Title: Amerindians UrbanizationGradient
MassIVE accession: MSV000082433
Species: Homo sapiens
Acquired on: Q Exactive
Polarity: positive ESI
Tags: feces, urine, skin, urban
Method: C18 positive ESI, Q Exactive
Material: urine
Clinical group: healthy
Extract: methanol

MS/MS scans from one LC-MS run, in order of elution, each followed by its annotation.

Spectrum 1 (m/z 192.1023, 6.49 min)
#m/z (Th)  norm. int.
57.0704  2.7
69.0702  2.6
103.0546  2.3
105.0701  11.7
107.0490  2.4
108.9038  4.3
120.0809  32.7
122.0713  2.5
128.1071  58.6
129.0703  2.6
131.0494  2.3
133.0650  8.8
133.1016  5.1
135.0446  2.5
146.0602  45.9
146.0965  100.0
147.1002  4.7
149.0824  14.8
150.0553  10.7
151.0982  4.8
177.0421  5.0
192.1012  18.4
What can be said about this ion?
Ion formula C11H14NO2+; adduct and structure open. (p = 1.00).
Annotated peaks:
192.1012 = C11H14NO2+ (precursor)
150.0553 = C8H8NO2+
146.0965 = C10H12N+
146.0602 = C9H8NO+
133.1016 = C10H13+
133.0650 = C9H9O+
120.0809 = C8H10N+
105.0701 = C8H9+

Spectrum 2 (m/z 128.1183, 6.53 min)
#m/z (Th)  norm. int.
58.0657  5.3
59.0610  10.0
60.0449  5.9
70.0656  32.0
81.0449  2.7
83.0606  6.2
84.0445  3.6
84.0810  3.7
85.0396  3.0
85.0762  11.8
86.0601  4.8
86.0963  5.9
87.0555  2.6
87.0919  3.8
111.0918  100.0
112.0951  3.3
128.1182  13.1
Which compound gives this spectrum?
Ion formula C6H14N3+; adduct and structure open. (p = 1.00).
Ranked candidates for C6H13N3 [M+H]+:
10% 2-(2-methyl-4,5-dihydroimidazol-1-yl)ethanamine, CC1=NCCN1CCN
90% something else
Annotated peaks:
128.1182 = C6H14N3+ (precursor)
111.0918 = C6H11N2+
86.0963 = C5H12N+
85.0762 = C4H9N2+
83.0606 = C4H7N2+
70.0656 = C4H8N+
59.0610 = C2H7N2+
58.0657 = C3H8N+

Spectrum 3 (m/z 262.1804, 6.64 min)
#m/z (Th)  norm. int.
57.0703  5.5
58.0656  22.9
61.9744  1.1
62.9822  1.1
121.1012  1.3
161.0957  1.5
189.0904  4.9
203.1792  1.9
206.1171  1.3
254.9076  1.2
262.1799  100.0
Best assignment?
Ion formula C16H24NO2+; adduct and structure open. (p = 1.00).
Annotated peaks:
262.1799 = C16H24NO2+ (precursor)
206.1171 = C12H16NO2+
203.1792 = C15H23+
189.0904 = C12H13O2+
161.0957 = C11H13O+
121.1012 = C9H13+
58.0656 = C3H8N+
57.0703 = C4H9+

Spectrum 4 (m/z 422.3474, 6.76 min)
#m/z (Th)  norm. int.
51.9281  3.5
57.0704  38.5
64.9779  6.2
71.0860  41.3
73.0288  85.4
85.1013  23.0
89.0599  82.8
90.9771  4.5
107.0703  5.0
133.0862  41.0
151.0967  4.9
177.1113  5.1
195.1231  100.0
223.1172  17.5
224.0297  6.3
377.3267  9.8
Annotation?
C22H48NO6+; most likely C22H44O6 as [M+NH4]+. No structure assigned. Likely class: Carboxylic acids and derivatives. (p = 0.94).
Ranked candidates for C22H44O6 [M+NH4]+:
20% CCCCCCCCCCCCCOCCOCCOCCOCCOC=O (in silico)
80% something else
Annotated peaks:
377.3267 = C21H45O5+
223.1172 = C9H19O6+
195.1231 = C8H19O5+
151.0967 = C6H15O4+
107.0703 = C4H11O3+
85.1013 = C6H13+
73.0288 = C3H5O2+
71.0860 = C5H11+
57.0704 = C4H9+

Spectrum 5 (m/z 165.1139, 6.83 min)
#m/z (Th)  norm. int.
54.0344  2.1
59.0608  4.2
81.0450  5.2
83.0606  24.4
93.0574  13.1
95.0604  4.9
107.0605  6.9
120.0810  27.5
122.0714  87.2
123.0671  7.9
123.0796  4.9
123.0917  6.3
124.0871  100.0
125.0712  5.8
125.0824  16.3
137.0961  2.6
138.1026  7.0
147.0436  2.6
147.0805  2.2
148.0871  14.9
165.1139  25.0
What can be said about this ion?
Ion formula C8H13N4+; adduct and structure open. (p = 1.00).
Annotated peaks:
165.1139 = C8H13N4+ (precursor)
148.0871 = C8H10N3+
138.1026 = C7H12N3+
125.0824 = C5H9N4+
124.0871 = C6H10N3+
123.0917 = C7H11N2+
123.0671 = C5H7N4+
122.0714 = C6H8N3+
107.0605 = C6H7N2+
95.0604 = C5H7N2+
93.0574 = C6H7N+•
83.0606 = C4H7N2+
81.0450 = C4H5N2+
59.0608 = C2H7N2+

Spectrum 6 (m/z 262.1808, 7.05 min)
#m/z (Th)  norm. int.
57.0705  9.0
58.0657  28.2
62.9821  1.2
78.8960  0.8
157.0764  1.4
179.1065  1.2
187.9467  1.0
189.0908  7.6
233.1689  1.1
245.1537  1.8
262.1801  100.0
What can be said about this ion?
Ion formula C16H24NO2+; adduct and structure open. (p = 1.00).
Annotated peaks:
262.1801 = C16H24NO2+ (precursor)
245.1537 = C16H21O2+
189.0908 = C12H13O2+
179.1065 = C11H15O2+
58.0657 = C3H8N+
57.0705 = C4H9+

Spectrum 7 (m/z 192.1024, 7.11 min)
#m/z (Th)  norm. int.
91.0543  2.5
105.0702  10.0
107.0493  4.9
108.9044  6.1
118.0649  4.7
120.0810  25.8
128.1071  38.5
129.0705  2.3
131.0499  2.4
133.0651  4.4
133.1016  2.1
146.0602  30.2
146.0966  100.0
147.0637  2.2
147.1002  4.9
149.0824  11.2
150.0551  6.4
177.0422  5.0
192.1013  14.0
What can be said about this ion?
Ion formula C11H14NO2+; adduct and structure open. (p = 1.00).
Annotated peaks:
192.1013 = C11H14NO2+ (precursor)
150.0551 = C8H8NO2+
146.0966 = C10H12N+
146.0602 = C9H8NO+
133.0651 = C9H9O+
120.0810 = C8H10N+
118.0649 = C8H8N+
107.0493 = C7H7O+
105.0702 = C8H9+

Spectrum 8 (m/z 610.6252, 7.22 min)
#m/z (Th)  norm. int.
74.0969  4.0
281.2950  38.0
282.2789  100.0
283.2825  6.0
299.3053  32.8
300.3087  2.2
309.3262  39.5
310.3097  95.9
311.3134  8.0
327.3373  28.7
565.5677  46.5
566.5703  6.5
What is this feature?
Ion formula C38H80N3O2+; adduct and structure open. This ion alone may not settle the call. (p = 0.92).
Annotated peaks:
565.5677 = C36H73N2O2+
327.3373 = C20H43N2O+
310.3097 = C20H40NO+
309.3262 = C20H41N2+
299.3053 = C18H39N2O+
282.2789 = C18H36NO+
281.2950 = C18H37N2+

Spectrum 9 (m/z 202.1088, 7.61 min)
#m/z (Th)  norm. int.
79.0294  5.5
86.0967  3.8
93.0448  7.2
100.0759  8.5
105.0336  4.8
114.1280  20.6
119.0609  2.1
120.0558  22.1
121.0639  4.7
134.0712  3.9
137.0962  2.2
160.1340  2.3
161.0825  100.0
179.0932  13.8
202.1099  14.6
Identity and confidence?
Ion formula C10H12N5+; adduct and structure open. (p = 1.00).
Annotated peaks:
202.1099 = C10H12N5+ (precursor)
161.0825 = C8H9N4+
120.0558 = C6H6N3+
93.0448 = C5H5N2+
79.0294 = C4H3N2+

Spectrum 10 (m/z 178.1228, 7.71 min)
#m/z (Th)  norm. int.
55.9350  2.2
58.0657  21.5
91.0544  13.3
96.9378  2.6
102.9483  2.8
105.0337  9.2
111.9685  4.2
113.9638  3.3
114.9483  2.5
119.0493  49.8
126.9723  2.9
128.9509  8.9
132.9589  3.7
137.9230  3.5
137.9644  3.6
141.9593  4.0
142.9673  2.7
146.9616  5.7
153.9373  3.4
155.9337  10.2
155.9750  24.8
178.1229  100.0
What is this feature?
Ion formula C11H16NO+; adduct and structure open. (p = 1.00).
Ranked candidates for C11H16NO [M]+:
27% (2-formylphenyl)methyl-trimethylazanium, C[N+](C)(C)Cc1ccccc1C=O
17% trimethyl(phenacyl)azanium, C[N+](C)(C)CC(=O)c1ccccc1
11% (3-formylphenyl)methyl-trimethylazanium, C[N+](C)(C)Cc1cccc(C=O)c1
7% (4-formylphenyl)methyl-trimethylazanium, C[N+](C)(C)Cc1ccc(C=O)cc1
38% something else
Annotated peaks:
178.1229 = C11H16NO+ (precursor)
119.0493 = C8H7O+
105.0337 = C7H5O+
91.0544 = C7H7+
58.0657 = C3H8N+

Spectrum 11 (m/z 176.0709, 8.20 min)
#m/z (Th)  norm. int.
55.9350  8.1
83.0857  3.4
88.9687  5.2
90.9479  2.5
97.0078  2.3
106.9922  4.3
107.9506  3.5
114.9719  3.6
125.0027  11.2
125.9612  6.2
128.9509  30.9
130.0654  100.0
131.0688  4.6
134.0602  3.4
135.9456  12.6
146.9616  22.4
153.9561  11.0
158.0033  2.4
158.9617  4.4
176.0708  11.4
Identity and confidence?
Best structure, with high confidence: Indole-3-acetic acid, O=C(O)Cc1c[nH]c2ccccc12 (C10H9NO2, [M+H]+). Likely class: Indoles and derivatives. (p = 0.90).
Ranked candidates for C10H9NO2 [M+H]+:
90% Indole-3-acetic acid, O=C(O)Cc1c[nH]c2ccccc12
10% something else
Annotated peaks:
176.0708 = C10H10NO2+ (precursor)
130.0654 = C9H8N+ indolylmethyl (quinolinium)

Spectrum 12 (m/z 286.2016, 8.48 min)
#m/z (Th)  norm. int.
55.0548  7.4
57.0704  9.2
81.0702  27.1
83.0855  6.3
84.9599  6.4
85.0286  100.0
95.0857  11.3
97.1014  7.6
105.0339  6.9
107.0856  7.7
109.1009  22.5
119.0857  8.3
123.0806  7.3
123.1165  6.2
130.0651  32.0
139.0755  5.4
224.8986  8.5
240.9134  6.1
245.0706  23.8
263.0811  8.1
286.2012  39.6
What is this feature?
Ion formula C15H28NO4+; adduct and structure open. Likely class: Fatty Acyls. (p = 0.95).
Annotated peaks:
286.2012 = C15H28NO4+ (precursor)
139.0755 = C8H11O2+
130.0651 = C9H8N+
123.1165 = C9H15+
123.0806 = C8H11O+
119.0857 = C9H11+
109.1009 = C8H13+
107.0856 = C8H11+
105.0339 = C7H5O+
97.1014 = C7H13+
95.0857 = C7H11+
85.0286 = C4H5O2+
83.0855 = C6H11+
81.0702 = C6H9+
57.0704 = C4H9+
55.0548 = C4H7+

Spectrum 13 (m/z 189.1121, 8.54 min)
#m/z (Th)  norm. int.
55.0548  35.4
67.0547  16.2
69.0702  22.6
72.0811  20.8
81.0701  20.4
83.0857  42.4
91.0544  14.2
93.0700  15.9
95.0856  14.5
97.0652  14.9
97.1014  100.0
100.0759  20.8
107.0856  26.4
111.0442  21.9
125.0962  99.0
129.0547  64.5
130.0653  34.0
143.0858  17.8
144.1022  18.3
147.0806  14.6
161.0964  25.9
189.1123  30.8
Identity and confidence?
C9H17O4+; most likely C9H16O4 as [M+H]+. No structure assigned. (p = 0.95).
Ranked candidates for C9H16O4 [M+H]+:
30% Azelaic acid, O=C(O)CCCCCCCC(=O)O
70% something else
Annotated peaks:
189.1123 = C9H17O4+ (precursor)
129.0547 = C6H9O3+
125.0962 = C8H13O+
111.0442 = C6H7O2+
107.0856 = C8H11+
97.1014 = C7H13+
97.0652 = C6H9O+
95.0856 = C7H11+
93.0700 = C7H9+
91.0544 = C7H7+
83.0857 = C6H11+
81.0701 = C6H9+
69.0702 = C5H9+
67.0547 = C5H7+
55.0548 = C4H7+

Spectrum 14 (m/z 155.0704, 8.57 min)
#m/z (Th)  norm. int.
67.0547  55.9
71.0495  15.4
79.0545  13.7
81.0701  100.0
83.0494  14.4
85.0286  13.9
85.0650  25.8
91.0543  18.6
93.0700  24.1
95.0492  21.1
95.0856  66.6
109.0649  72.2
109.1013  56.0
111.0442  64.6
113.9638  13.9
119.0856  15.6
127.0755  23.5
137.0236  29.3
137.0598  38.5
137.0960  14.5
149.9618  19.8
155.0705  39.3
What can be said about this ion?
Ion formula C8H11O3+; adduct and structure open. (p = 1.00).
Annotated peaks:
155.0705 = C8H11O3+ (precursor)
137.0598 = C8H9O2+
127.0755 = C7H11O2+
111.0442 = C6H7O2+
109.0649 = C7H9O+
95.0492 = C6H7O+
93.0700 = C7H9+
91.0543 = C7H7+
85.0650 = C5H9O+
85.0286 = C4H5O2+
83.0494 = C5H7O+
81.0701 = C6H9+
79.0545 = C6H7+
71.0495 = C4H7O+
67.0547 = C5H7+

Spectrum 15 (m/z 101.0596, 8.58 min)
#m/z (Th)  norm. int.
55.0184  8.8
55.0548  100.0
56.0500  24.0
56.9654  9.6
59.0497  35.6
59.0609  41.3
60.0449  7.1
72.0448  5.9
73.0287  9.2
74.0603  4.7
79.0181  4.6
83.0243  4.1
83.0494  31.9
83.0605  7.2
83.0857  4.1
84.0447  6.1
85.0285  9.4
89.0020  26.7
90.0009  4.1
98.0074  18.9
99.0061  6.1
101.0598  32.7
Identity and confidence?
C5H9O2+; most likely C5H8O2 as [M+H]+. No structure assigned. (p = 0.94).
Ranked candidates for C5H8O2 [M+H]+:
25% 5-valerolactone, O=C1CCCCO1
11% pent-2-enoic acid, CCC=CC(=O)O
3% 4-ethyloxetan-2-one, CCC1CC(=O)O1
3% Cyclobutanecarboxylic acid, O=C(O)C1CCC1
58% something else
Annotated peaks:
101.0598 = C5H9O2+ (precursor)
85.0285 = C4H5O2+
83.0494 = C5H7O+
73.0287 = C3H5O2+
59.0497 = C3H7O+
55.0548 = C4H7+
55.0184 = C3H3O+

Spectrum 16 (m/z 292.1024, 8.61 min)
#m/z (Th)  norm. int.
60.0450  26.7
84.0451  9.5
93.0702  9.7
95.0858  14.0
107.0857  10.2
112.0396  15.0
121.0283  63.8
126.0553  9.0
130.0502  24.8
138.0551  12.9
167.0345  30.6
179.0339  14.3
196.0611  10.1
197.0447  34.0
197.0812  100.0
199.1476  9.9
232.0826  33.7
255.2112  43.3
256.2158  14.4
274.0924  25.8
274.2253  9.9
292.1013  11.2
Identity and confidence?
Ion formula C11H18NO8+; adduct and structure open. (p = 0.99).
Annotated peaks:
292.1013 = C11H18NO8+ (precursor)
274.0924 = C11H16NO7+
232.0826 = C9H14NO6+
197.0812 = C10H13O4+
197.0447 = C9H9O5+
196.0611 = C9H10NO4+
179.0339 = C9H7O4+
167.0345 = C8H7O4+
138.0551 = C7H8NO2+
130.0502 = C5H8NO3+
126.0553 = C6H8NO2+
121.0283 = C7H5O2+
112.0396 = C5H6NO2+
107.0857 = C8H11+
95.0858 = C7H11+
93.0702 = C7H9+
84.0451 = C4H6NO+
60.0450 = C2H6NO+

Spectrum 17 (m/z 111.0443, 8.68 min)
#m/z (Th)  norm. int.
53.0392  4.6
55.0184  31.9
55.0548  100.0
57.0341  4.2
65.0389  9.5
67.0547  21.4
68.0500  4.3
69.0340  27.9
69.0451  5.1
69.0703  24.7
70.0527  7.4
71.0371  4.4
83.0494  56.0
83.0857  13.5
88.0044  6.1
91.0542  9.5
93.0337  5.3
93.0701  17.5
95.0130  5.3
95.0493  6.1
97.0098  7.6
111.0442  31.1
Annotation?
Ion formula C6H7O2+; adduct and structure open. (p = 1.00).
Annotated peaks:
111.0442 = C6H7O2+ (precursor)
95.0130 = C5H3O2+
93.0337 = C6H5O+
83.0494 = C5H7O+
69.0340 = C4H5O+
67.0547 = C5H7+
65.0389 = C5H5+
57.0341 = C3H5O+
55.0548 = C4H7+
55.0184 = C3H3O+
53.0392 = C4H5+

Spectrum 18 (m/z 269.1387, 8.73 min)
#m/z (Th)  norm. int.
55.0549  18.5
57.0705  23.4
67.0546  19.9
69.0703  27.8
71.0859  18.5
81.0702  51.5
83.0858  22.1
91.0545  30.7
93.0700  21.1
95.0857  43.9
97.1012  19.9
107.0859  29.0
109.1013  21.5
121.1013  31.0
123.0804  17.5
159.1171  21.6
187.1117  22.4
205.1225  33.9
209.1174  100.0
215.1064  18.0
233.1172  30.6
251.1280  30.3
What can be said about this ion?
Ion formula C14H21O5+; adduct and structure open. (p = 0.91).
Annotated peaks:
251.1280 = C14H19O4+
233.1172 = C14H17O3+
215.1064 = C14H15O2+
209.1174 = C12H17O3+
205.1225 = C13H17O2+
187.1117 = C13H15O+
159.1171 = C12H15+
123.0804 = C8H11O+
121.1013 = C9H13+
109.1013 = C8H13+
107.0859 = C8H11+
97.1012 = C7H13+
95.0857 = C7H11+
93.0700 = C7H9+
91.0545 = C7H7+
83.0858 = C6H11+
81.0702 = C6H9+
71.0859 = C5H11+
69.0703 = C5H9+
67.0546 = C5H7+
57.0705 = C4H9+
55.0549 = C4H7+

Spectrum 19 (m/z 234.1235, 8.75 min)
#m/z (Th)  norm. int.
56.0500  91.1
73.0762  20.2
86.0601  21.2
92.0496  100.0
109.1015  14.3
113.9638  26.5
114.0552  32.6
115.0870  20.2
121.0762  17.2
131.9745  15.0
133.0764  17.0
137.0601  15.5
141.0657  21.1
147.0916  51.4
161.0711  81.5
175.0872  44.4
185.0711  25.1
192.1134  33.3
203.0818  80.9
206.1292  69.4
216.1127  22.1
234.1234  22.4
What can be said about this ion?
Best ion formula, uncertain: C12H16N3O2+. (p = 0.78).
Annotated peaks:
234.1234 = C12H16N3O2+ (precursor)
216.1127 = C12H14N3O+
206.1292 = C11H16N3O+
203.0818 = C11H11N2O2+
192.1134 = C10H14N3O+
185.0711 = C11H9N2O+
175.0872 = C10H11N2O+
161.0711 = C9H9N2O+
147.0916 = C9H11N2+
141.0657 = C6H9N2O2+
137.0601 = C8H9O2+
133.0764 = C8H9N2+
121.0762 = C7H9N2+
115.0870 = C5H11N2O+
114.0552 = C5H8NO2+
109.1015 = C8H13+
92.0496 = C6H6N+
86.0601 = C4H8NO+
73.0762 = C3H9N2+
56.0500 = C3H6N+

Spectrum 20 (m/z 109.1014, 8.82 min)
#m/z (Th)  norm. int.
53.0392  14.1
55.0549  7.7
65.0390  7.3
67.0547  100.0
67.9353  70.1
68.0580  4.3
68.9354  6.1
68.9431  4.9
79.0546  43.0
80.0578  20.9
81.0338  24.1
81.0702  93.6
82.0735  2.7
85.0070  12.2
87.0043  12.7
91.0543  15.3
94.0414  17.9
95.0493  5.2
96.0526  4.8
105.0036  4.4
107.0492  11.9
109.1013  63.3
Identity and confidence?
Ion formula C8H13+; adduct and structure open. (p = 0.98).
Ranked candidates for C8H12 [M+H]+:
6% 4-Vinylcyclohexene, C=CC1CC=CCC1
4% 1,3-Octadiene, C1=CCCCCC=C1
90% something else
Annotated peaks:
109.1013 = C8H13+ (precursor)
81.0702 = C6H9+
79.0546 = C6H7+
67.0547 = C5H7+
65.0390 = C5H5+
55.0549 = C4H7+
53.0392 = C4H5+

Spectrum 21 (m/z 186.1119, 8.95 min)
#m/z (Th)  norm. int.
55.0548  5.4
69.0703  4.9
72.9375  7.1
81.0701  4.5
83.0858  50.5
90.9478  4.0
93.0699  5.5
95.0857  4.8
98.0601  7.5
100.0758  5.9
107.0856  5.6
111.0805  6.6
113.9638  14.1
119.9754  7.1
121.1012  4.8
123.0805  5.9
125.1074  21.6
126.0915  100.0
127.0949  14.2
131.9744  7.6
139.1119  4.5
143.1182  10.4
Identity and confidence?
Ion formula C9H16NO3+; adduct and structure open. (p = 0.99).
Annotated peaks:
126.0915 = C7H12NO+
123.0805 = C8H11O+
111.0805 = C7H11O+
107.0856 = C8H11+
100.0758 = C5H10NO+
98.0601 = C5H8NO+
95.0857 = C7H11+
93.0699 = C7H9+
83.0858 = C6H11+
81.0701 = C6H9+
69.0703 = C5H9+
55.0548 = C4H7+

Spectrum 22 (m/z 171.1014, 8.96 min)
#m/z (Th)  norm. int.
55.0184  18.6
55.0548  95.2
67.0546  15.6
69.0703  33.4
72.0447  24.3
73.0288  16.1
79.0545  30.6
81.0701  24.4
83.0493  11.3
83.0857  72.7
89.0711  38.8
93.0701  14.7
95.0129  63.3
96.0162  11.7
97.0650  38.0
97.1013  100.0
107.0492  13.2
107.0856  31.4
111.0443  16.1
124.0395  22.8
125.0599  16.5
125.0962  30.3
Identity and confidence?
Ion formula C9H15O3+; adduct and structure open. (p = 1.00).
Annotated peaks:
125.0962 = C8H13O+
125.0599 = C7H9O2+
111.0443 = C6H7O2+
107.0856 = C8H11+
107.0492 = C7H7O+
97.1013 = C7H13+
97.0650 = C6H9O+
93.0701 = C7H9+
83.0857 = C6H11+
83.0493 = C5H7O+
81.0701 = C6H9+
79.0545 = C6H7+
73.0288 = C3H5O2+
69.0703 = C5H9+
67.0546 = C5H7+
55.0548 = C4H7+
55.0184 = C3H3O+
